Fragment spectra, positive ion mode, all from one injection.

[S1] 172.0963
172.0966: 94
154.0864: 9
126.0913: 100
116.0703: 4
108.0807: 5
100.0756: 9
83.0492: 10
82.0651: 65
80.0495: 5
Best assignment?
The ion is C8H14NO3+. Confidence 1.00. RT 0.7 min.
Annotated peaks: 80.0495 C5H6N+ (loss of C3H8O3); 82.0651 C5H8N+ (loss of C3H6O3); 83.0492 C5H7O+ (loss of C3H7NO2); 100.0756 C5H10NO+ (loss of C3H4O2); 108.0807 C7H10N+ (loss of CH2O2 + H2O); 116.0703 C5H10NO2+ (loss of C3H4O); 126.0913 C7H12NO+ (loss of CH2O2); 154.0864 C8H12NO2+ (loss of H2O); 172.0966 C8H14NO3+ precursor

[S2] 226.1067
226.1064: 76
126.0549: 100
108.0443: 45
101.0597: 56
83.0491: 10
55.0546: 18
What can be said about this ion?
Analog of 3-(4-hydroxy-6-methyl-2-oxo-1,2-dihydropyridin-1-yl)propanoic acid (Cc1cc(O)cc(=O)n1CCC(=O)O); mass difference +28.0313, +C2H4. So [M+H]+ of C11H15NO4. The scaffold is a hypothesis. RT 0.7 min.
Annotated peaks: 83.0491 C5H7O+; 101.0597 C5H9O2+; 108.0443 C6H6NO+; 126.0549 C6H8NO2+; 226.1064 C11H16NO4+ precursor

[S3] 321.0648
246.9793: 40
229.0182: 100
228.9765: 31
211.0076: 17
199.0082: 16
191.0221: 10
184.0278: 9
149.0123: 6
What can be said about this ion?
Unknown. RT 1.4 min.

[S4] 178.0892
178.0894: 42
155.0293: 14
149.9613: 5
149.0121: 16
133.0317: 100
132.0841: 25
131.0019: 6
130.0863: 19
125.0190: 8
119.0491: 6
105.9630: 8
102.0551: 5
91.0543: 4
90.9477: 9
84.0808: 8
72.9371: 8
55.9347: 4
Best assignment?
C7H16NO2S+; most likely C7H15NO2S as [M+H]+. No structure assigned. Confidence 0.99. RT 1.5 min.
Structure candidates for C7H15NO2S [M+H]+, most likely first: 0.11 2-(ethylamino)-4-methylsulfanylbutanoic acid, CCNC(CCSC)C(=O)O; 0.89 something else
Annotated peaks: 84.0808 C5H10N+ (loss of C2H6O2S); 91.0543 C7H7+ (loss of H9NO2S); 102.0551 C4H8NO2+ (loss of C3H8S); 130.0863 C6H12NO2+ (loss of CH4S); 132.0841 C6H14NS+ (loss of CH2O2); 133.0317 C5H9O2S+ (loss of C2H7N); 178.0894 C7H16NO2S+ precursor

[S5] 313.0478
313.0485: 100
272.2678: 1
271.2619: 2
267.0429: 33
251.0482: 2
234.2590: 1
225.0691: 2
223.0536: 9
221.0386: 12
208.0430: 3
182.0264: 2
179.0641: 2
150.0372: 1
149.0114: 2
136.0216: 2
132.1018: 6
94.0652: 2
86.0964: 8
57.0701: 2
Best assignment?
C12H13N2O6S+; most likely C12H12N2O6S as [M+H]+. No structure assigned. Confidence 0.73. RT 1.6 min.
Structure candidates for C12H12N2O6S [M+H]+, most likely first: 0.13 O=C(O)C1=NC(C(=O)O)CC(C=C2NC(C(=O)O)CS2)=C1 (in silico); 0.87 something else
Annotated peaks: 57.0701 C4H9+; 94.0652 C6H8N+; 136.0216 C7H6NS+; 150.0372 C8H8NS+; 179.0641 C9H11N2S+; 182.0264 C8H8NO2S+; 208.0430 C10H10NO2S+; 221.0386 C10H9N2O2S+ (loss of C2H4O4); 223.0536 C10H11N2O2S+ (loss of C2H2O4); 225.0691 C10H13N2O2S+ (loss of C2O4); 251.0482 C11H11N2O3S+ (loss of CH2O3); 267.0429 C11H11N2O4S+ (loss of CH2O2); 313.0485 C12H13N2O6S+ precursor

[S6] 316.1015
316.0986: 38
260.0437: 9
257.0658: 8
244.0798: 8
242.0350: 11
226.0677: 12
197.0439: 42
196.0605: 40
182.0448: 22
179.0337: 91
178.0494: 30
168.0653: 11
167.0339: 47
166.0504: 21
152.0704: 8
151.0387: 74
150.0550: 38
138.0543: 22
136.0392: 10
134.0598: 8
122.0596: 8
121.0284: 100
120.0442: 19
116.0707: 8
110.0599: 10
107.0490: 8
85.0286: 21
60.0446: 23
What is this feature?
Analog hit: N-acetylneuraminate | CC(=O)NC1C(O)CC(O)(C(=O)O)OC1C(O)C(O)CO | [M+H-2H2O]+ | delta +42.0106 | +C2H2O. Ion formula C13H18NO8+. The scaffold is a hypothesis. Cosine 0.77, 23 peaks. RT 1.7 min.
Annotated peaks: 60.0446 C2H6NO+; 85.0286 C4H5O2+; 110.0599 C6H8NO+; 120.0442 C7H6NO+; 121.0284 C7H5O2+; 122.0596 C7H8NO+; 136.0392 C7H6NO2+; 138.0543 C7H8NO2+; 150.0550 C8H8NO2+; 151.0387 C8H7O3+; 152.0704 C8H10NO2+; 166.0504 C8H8NO3+; 167.0339 C8H7O4+; 168.0653 C8H10NO3+; 178.0494 C9H8NO3+; 179.0337 C9H7O4+; 182.0448 C8H8NO4+; 196.0605 C9H10NO4+; 197.0439 C9H9O5+; 257.0658 C11H13O7+ (loss of C2H5NO)

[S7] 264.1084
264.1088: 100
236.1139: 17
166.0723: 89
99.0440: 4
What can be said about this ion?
C11H14N5O3+; most likely C11H13N5O3 as [M+H]+. No structure assigned. Confidence 0.87. RT 1.7 min.
Annotated peaks: 99.0440 C5H7O2+; 166.0723 C6H8N5O+ (loss of C5H6O2); 236.1139 C10H14N5O2+ (loss of CO); 264.1088 C11H14N5O3+ precursor

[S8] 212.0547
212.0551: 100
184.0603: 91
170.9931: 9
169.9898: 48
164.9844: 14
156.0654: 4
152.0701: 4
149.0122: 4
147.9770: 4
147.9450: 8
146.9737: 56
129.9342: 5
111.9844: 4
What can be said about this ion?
Unassigned. RT 1.9 min.

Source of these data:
Source: Pan troglodytes
Acquired on: Q Exactive
Study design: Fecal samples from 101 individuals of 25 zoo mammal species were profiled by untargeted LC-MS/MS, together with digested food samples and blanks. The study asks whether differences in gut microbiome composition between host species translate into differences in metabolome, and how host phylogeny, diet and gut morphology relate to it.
Extract: 50% methanol
Material: feces
Method: LC-MS/MS, Q Exactive, DDA
Data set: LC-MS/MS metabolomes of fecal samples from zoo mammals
